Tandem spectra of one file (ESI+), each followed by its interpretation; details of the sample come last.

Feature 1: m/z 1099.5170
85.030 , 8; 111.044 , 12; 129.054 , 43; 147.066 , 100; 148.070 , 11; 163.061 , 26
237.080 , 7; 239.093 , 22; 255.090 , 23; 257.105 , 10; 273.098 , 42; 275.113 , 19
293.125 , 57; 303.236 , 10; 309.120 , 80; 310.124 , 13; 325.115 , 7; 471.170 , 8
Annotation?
Ion C50H83O26+, likely [M+H]+ of C50H82O26; structure open. Likely class: Prenol lipids. Confidence 0.91. Observed at 306 s.
Assigned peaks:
- 471.170 C25H27O9+
- 325.115 C12H21O10+
- 309.120 C12H21O9+
- 303.236 C20H31O2+
- 293.125 C12H21O8+
- 275.113 C12H19O7+
- 273.098 C12H17O7+
- 257.105 C12H17O6+
- 239.093 C12H15O5+
- 163.061 C6H11O5+
- 147.066 C6H11O4+
- 111.044 C6H7O2+

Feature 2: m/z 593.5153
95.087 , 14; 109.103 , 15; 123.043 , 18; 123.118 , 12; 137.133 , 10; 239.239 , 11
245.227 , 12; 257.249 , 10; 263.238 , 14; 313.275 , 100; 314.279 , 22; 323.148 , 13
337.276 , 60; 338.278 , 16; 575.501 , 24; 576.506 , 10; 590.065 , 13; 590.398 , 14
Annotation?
The ion is C37H69O5+. Likely class: Glycerolipids. Confidence 1.00. Observed at 629 s.
Assigned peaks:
- 337.276 C21H37O3+
- 313.275 C19H37O3+
- 263.238 C18H31O+
- 257.249 C16H33O2+
- 245.227 C18H29+
- 239.239 C16H31O+
- 137.133 C10H17+
- 123.118 C9H15+
- 109.103 C8H13+
- 95.087 C7H11+

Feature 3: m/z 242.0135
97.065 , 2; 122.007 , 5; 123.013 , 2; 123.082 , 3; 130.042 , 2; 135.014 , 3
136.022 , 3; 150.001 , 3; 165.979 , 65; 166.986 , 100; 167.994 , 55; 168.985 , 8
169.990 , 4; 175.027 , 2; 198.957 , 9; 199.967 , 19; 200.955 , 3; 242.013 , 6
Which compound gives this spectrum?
Ion C10H12NS3+, likely [M+H]+ of C10H11NS3; structure open. Likely class: Benzothiazoles. Confidence 0.98. Observed at 442 s.
Candidates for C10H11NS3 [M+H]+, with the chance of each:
- 2-(propyldisulfanyl)-1,3-benzothiazole, CCCSSc1nc2ccccc2s1: 30%
- 2-(propan-2-yldisulfanyl)-1,3-benzothiazole, CC(C)SSc1nc2ccccc2s1: 25%
- other: 45%
Assigned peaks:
- 242.013 C10H12NS3+ precursor
- 199.967 C7H6NS3+ (C3H6 lost)
- 167.994 C7H6NS2+ (C3H6S lost)
- 166.986 C7H5NS2+•
- 165.979 C7H4NS2+ (C3H8S lost)
- 122.007 C6H4NS+

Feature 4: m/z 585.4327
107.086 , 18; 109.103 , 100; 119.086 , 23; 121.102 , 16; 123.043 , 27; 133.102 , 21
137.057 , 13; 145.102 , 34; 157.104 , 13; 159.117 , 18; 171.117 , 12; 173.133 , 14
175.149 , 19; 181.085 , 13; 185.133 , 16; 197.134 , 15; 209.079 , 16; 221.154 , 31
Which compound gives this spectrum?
Ion C40H57O3+, likely [M+H]+ of C40H56O3; structure open. Likely class: Prenol lipids. Confidence 0.79. Observed at 545 s.
Candidates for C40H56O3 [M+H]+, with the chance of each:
- Antheraxanthin, CC(C=CC=C(C)C=CC1=C(C)CC(O)CC1(C)C)=CC=CC=C(C)C=CC=C(C)C=CC12OC1(C)CC(O)CC2(C)C: 24%
- capsanthin, CC(C=CC=C(C)C=CC(=O)C1(C)CC(O)CC1(C)C)=CC=CC=C(C)C=CC=C(C)C=CC1=C(C)CC(O)CC1(C)C: 21%
- CC(=O)CCCC(C)(C)C(=O)C=CC(C)=CC=CC(C)=CC=CC=C(C)C=CC=C(C)C=CC12OC1(C)CCCC2(C)C: 4%
- other: 51%
Assigned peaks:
- 221.154 C14H21O2+
- 197.134 C15H17+
- 185.133 C14H17+
- 175.149 C13H19+
- 173.133 C13H17+
- 171.117 C13H15+
- 145.102 C11H13+
- 133.102 C10H13+
- 121.102 C9H13+
- 119.086 C9H11+
- 109.103 C8H13+
- 107.086 C8H11+

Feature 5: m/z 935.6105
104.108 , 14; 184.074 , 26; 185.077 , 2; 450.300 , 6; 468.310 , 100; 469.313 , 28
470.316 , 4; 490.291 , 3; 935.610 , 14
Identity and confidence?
The ion is C44H93N2O14P2+. Likely class: Glycerophospholipids. Confidence 0.98. Observed at 386 s.
Assigned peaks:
- 935.610 C44H93N2O14P2+ precursor
- 468.310 C22H47NO7P+
- 450.300 C22H45NO6P+
- 184.074 C5H15NO4P+
- 104.108 C5H14NO+

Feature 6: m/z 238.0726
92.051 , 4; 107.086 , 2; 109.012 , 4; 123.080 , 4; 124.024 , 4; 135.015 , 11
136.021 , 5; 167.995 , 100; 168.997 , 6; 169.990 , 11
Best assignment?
Ion C12H16NS2+, likely [M+H]+ of C12H15NS2; structure open. Likely class: Benzothiazoles. Confidence 0.99. Observed at 475 s.
Candidates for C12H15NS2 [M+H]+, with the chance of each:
- 2-pentylsulfanyl-1,3-benzothiazole, CCCCCSc1nc2ccccc2s1: 25%
- 2-(3-methylbutylsulfanyl)-1,3-benzothiazole, CC(C)CCSc1nc2ccccc2s1: 6%
- 2-(3-methylbutan-2-ylsulfanyl)-1,3-benzothiazole, CC(C)C(C)Sc1nc2ccccc2s1: 5%
- 2-(2-methylbutan-2-ylsulfanyl)-1,3-benzothiazole, CCC(C)(C)Sc1nc2ccccc2s1: 4%
- CCCC(C)Sc1nc2ccccc2s1 (in silico): 3%
- other: 57%
Assigned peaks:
- 167.995 C7H6NS2+ (C5H10 lost)
- 135.015 C7H5NS+•

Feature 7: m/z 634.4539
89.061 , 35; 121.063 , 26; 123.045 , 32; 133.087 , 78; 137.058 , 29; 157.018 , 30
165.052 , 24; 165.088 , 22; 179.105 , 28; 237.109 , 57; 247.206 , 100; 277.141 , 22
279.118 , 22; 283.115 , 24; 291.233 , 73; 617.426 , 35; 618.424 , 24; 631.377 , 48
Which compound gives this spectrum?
The ion is C33H64NO10+. Likely class: Phenol ethers. Confidence 0.90. Observed at 456 s.
Assigned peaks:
- 618.424 C32H60NO10+ (CH4 lost)
- 617.426 C33H61O10+ (NH3 lost)
- 291.233 C19H31O2+
- 247.206 C17H27O+
- 133.087 C6H13O3+
- 89.061 C4H9O2+

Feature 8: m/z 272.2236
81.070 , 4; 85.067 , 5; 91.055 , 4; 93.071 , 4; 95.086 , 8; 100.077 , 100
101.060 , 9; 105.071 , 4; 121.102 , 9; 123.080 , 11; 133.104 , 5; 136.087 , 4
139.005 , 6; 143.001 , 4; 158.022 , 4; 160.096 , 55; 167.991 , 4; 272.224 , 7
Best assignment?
Ion C15H30NO3+, likely [M+H]+ of C15H29NO3; structure open. Confidence 0.95. Observed at 302 s.
Candidates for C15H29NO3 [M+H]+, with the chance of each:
- CCCCCCC(C)OC(=O)CCN1CCOCC1 (in silico): 10%
- other: 90%
Assigned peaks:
- 272.224 C15H30NO3+ precursor
- 121.102 C9H13+
- 105.071 C8H9+
- 101.060 C5H9O2+
- 100.077 C5H10NO+
- 95.086 C7H11+
- 93.071 C7H9+
- 81.070 C6H9+

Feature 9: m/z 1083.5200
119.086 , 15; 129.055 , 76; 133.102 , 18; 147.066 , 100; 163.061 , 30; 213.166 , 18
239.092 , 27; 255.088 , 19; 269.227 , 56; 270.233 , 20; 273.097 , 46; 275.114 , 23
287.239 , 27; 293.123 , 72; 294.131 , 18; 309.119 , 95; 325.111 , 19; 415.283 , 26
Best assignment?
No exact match. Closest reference: Capsianoside ii, C=CC(C)(CCC=C(C)CCC=C(C)CCC=C(C)COC1OC(C)C(O)C(OC2OC(COC3OC(C)C(O)C(O)C3O)C(O)C(O)C2O)C1O)OC1OC(CO)C(O)C(O)C1OC1OC(CO)C(O)C(O)C1O ([M+H]+ 1085.5374), shifted by -2.0157 (-H2). So [M+H]+ of C50H82O25. The link is tentative. Observed at 276 s.
Assigned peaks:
- 325.111 C19H17O5+
- 309.119 C12H21O9+
- 293.123 C12H21O8+
- 275.114 C12H19O7+
- 273.097 C12H17O7+
- 269.227 C20H29+
- 255.088 C12H15O6+
- 239.092 C12H15O5+
- 213.166 C16H21+
- 163.061 C6H11O5+
- 147.066 C6H11O4+
- 133.102 C10H13+
- 129.055 C6H9O3+
- 119.086 C9H11+

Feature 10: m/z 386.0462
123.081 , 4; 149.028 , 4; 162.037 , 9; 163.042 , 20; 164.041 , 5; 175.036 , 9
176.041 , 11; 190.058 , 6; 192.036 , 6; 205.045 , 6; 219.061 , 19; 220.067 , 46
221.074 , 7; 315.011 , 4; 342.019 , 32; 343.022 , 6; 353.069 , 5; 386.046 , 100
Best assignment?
Ion C18H16N3OS3+, likely [M+H]+ of C18H15N3OS3; structure open. Likely class: Benzothiazoles. Confidence 0.96. Observed at 412 s.
Candidates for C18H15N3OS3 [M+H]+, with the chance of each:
- c1ccc2sc(Sc3ccc4nc(N5CCOCC5)sc4c3)nc2c1 (in silico): 11%
- c1ccc2sc(Sc3cc4c(N5CCOCC5)nccc4s3)nc2c1 (in silico): 3%
- other: 86%
Assigned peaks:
- 386.046 C18H16N3OS3+ precursor
- 353.069 C18H15N3OS2+•
- 342.019 C16H12N3S3+ (C2H4O lost)
- 315.011 C15H11N2S3+ (C3H5NO lost)
- 220.067 C11H12N2OS+•
- 219.061 C11H11N2OS+
- 205.045 C10H9N2OS+
- 192.036 C9H8N2OS+•
- 190.058 C10H10N2S+•
- 176.041 C9H8N2S+•
- 162.037 C9H8NS+

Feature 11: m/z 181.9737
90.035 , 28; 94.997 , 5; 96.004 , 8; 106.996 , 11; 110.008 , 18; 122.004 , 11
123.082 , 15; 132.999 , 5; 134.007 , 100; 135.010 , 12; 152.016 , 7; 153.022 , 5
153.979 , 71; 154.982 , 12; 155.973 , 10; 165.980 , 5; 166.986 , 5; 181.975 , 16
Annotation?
The ion is C7H4NOS2+. May be an in-source fragment. Confidence 0.96. Observed at 327 s.
Assigned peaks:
- 181.975 C7H4NOS2+ precursor
- 153.979 C6H4NS2+ (CO lost)
- 134.007 C7H4NS+ (OS lost)
- 110.008 C5H4NS+ (C2OS lost)
- 94.997 C5H3S+ (C2HNOS lost)
- 90.035 C6H4N+ (COS2 lost)

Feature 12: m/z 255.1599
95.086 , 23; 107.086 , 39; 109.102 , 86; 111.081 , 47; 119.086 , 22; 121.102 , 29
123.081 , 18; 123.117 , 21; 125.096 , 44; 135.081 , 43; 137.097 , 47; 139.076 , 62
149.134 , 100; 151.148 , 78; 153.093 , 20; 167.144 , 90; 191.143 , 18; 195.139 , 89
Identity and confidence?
The ion is C14H23O4+. Confidence 1.00. Observed at 328 s.
Assigned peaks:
- 195.139 C12H19O2+ (C2H4O2 lost)
- 167.144 C11H19O+ (C3H4O3 lost)
- 153.093 C9H13O2+
- 151.148 C11H19+
- 149.134 C11H17+
- 139.076 C8H11O2+
- 137.097 C9H13O+
- 135.081 C9H11O+
- 125.096 C8H13O+
- 123.117 C9H15+
- 121.102 C9H13+
- 119.086 C9H11+
- 111.081 C7H11O+
- 109.102 C8H13+
- 107.086 C8H11+
- 95.086 C7H11+

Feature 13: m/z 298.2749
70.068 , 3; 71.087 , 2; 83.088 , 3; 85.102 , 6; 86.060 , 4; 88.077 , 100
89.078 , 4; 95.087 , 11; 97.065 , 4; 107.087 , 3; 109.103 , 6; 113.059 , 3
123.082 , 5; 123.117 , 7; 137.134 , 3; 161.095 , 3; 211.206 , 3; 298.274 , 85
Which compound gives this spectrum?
Ion C18H36NO2+, likely [M+H]+ of C18H35NO2; structure open. Confidence 0.83. Observed at 488 s.
Candidates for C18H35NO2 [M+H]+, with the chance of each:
- 1-morpholin-4-yltetradecan-1-one, CCCCCCCCCCCCCC(=O)N1CCOCC1: 36%
- other: 64%
Assigned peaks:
- 298.274 C18H36NO2+ precursor
- 123.117 C9H15+
- 109.103 C8H13+
- 95.087 C7H11+
- 88.077 C4H10NO+
- 85.102 C6H13+

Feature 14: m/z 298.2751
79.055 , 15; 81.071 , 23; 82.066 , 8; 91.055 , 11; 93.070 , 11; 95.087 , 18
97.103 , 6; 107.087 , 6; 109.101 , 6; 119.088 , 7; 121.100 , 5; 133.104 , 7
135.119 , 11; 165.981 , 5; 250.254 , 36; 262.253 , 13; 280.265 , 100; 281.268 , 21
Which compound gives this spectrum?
The ion is C18H36NO2+. This ion alone may not settle the call. Confidence 0.97. Observed at 382 s.
Assigned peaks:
- 280.265 C18H34NO+ (H2O lost)
- 262.253 C18H32N+ (2 H2O lost)
- 250.254 C17H32N+ (CH4O2 lost)
- 135.119 C10H15+
- 119.088 C9H11+
- 109.101 C8H13+
- 107.087 C8H11+
- 97.103 C7H13+
- 95.087 C7H11+
- 93.070 C7H9+
- 91.055 C7H7+
- 82.066 C5H8N+
- 81.071 C6H9+
- 79.055 C6H7+

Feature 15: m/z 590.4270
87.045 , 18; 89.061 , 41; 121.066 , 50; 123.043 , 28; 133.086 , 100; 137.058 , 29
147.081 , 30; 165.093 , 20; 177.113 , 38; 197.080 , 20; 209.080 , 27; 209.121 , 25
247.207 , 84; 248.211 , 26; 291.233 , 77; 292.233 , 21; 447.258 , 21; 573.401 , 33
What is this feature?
The ion is C31H60NO9+. Likely class: Benzene and substituted derivatives. Confidence 1.00. Observed at 456 s.
Assigned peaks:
- 573.401 C31H57O9+ (NH3 lost)
- 291.233 C19H31O2+
- 247.207 C17H27O+
- 209.121 C15H15N+•
- 165.093 C10H13O2+
- 147.081 C10H11O+
- 121.066 C8H9O+
- 87.045 C4H7O2+

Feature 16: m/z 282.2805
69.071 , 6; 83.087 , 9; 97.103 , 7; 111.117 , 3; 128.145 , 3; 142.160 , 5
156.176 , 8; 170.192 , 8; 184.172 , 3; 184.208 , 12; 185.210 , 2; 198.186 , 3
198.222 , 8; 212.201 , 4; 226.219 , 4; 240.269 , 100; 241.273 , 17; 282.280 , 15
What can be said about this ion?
The ion is C18H36NO+. Confidence 1.00. Observed at 504 s.
Candidates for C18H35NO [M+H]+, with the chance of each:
- CCCCCCC=CCCCCCCCCNC(C)=O (in silico): 16%
- other: 84%
Assigned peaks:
- 282.280 C18H36NO+ precursor
- 240.269 C16H34N+ (C2H2O lost)
- 198.222 C13H28N+ (C5H8O lost)
- 184.208 C12H26N+ (C6H10O lost)
- 170.192 C11H24N+
- 156.176 C10H22N+
- 142.160 C9H20N+
- 97.103 C7H13+
- 83.087 C6H11+
- 69.071 C5H9+

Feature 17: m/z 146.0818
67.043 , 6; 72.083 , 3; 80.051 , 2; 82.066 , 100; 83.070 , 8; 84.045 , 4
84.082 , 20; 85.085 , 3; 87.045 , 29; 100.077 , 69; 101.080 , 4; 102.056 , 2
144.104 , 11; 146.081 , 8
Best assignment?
Ion C6H12NO3+, likely [M+H]+ of C6H11NO3; structure open. Confidence 0.95. Observed at 14 s.
Candidates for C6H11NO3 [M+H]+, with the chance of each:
- CN1CC(O)CC1C(=O)O: 30%
- O=C(O)C1CCC(O)CN1: 9%
- other: 61%
Assigned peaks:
- 146.081 C6H12NO3+ precursor
- 100.077 C5H10NO+ (CH2O2 lost)
- 87.045 C4H7O2+ (C2H5NO lost)
- 84.082 C5H10N+ (CH2O3 lost)
- 82.066 C5H8N+ (CH2O2 + H2O lost)

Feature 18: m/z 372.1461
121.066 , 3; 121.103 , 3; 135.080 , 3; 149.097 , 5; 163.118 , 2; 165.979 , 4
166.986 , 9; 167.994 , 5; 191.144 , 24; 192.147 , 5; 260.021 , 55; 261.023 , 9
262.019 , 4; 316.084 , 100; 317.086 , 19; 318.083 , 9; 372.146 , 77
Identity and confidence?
Ion C21H26NOS2+, likely [M+H]+ of C21H25NOS2; structure open. Confidence 0.91. Observed at 519 s.
Candidates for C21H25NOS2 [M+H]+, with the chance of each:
- CC(C)(C)c1cc(Sc2nc3ccccc3s2)cc(C(C)(C)C)c1O (in silico): 19%
- CC(C)(C)c1cc(Sc2nc3ccccc3s2)c(O)c(C(C)(C)C)c1 (in silico): 4%
- other: 77%
Assigned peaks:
- 372.146 C21H26NOS2+ precursor
- 316.084 C17H18NOS2+ (C4H8 lost)
- 260.021 C13H10NOS2+
- 191.144 C13H19O+
- 167.994 C7H6NS2+
- 165.979 C7H4NS2+
- 149.097 C10H13O+

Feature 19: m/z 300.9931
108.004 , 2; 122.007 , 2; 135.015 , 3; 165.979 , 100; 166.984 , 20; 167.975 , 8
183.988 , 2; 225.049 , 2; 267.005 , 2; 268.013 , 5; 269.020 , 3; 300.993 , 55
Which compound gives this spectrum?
Ion C14H9N2S3+, likely [M+H]+ of C14H8N2S3; structure open. Confidence 0.96. Observed at 439 s.
Candidates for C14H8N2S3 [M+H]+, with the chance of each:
- 2-(1,3-benzothiazol-2-ylsulfanyl)-1,3-benzothiazole, c1ccc2sc(Sc3nc4ccccc4s3)nc2c1: 31%
- 1-isothiocyanato-4-(4-isothiocyanatophenyl)sulfanylbenzene, S=C=Nc1ccc(Sc2ccc(N=C=S)cc2)cc1: 6%
- other: 63%
Assigned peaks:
- 300.993 C14H9N2S3+ precursor
- 165.979 C7H4NS2+

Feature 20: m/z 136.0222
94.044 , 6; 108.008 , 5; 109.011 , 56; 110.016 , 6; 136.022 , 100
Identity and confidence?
The ion is C7H6NS+. Confidence 0.93. Observed at 252 s.
Assigned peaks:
- 136.022 C7H6NS+ precursor
- 109.011 C6H5S+ (HCN lost)

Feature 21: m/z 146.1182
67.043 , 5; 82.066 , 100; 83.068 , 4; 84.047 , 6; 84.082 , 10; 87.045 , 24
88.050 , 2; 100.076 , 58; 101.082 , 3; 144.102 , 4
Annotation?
The ion is C7H16NO2+. Confidence 0.99. Observed at 16 s.
Assigned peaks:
- 100.076 C5H10NO+ (C2H6O lost)
- 87.045 C4H7O2+ (C3H9N lost)
- 84.082 C5H10N+ (C2H6O2 lost)
- 82.066 C5H8N+ (C2H8O2 lost)

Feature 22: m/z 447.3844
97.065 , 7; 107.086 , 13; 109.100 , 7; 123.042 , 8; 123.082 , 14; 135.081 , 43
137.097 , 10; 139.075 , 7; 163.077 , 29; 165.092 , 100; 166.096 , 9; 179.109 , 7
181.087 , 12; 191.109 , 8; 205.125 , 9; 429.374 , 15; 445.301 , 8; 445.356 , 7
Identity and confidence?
The ion is C29H51O3+. Likely class: Prenol lipids. Confidence 1.00. Observed at 648 s.
Assigned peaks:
- 429.374 C29H49O2+ (H2O lost)
- 205.125 C13H17O2+
- 191.109 C12H15O2+
- 181.087 C10H13O3+
- 179.109 C11H15O2+
- 165.092 C10H13O2+
- 163.077 C10H11O2+
- 139.075 C8H11O2+
- 137.097 C9H13O+
- 135.081 C9H11O+
- 107.086 C8H11+
- 97.065 C6H9O+

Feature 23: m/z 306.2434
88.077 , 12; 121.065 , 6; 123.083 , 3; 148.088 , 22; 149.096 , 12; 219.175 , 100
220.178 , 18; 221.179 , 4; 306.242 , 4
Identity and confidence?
The ion is C19H32NO2+. Confidence 1.00. Observed at 324 s.
Assigned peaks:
- 306.242 C19H32NO2+ precursor
- 219.175 C15H23O+ (C4H9NO lost)
- 149.096 C10H13O+
- 148.088 C10H12O+•
- 121.065 C8H9O+
- 88.077 C4H10NO+

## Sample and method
Source given for the study: food metagenome
Mass spectrometer: maXis
Extract: ethanol
Material: food and beverage
Method: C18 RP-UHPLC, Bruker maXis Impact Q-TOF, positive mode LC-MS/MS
Data set: Global Foodomics dataset 3500
Keywords: food
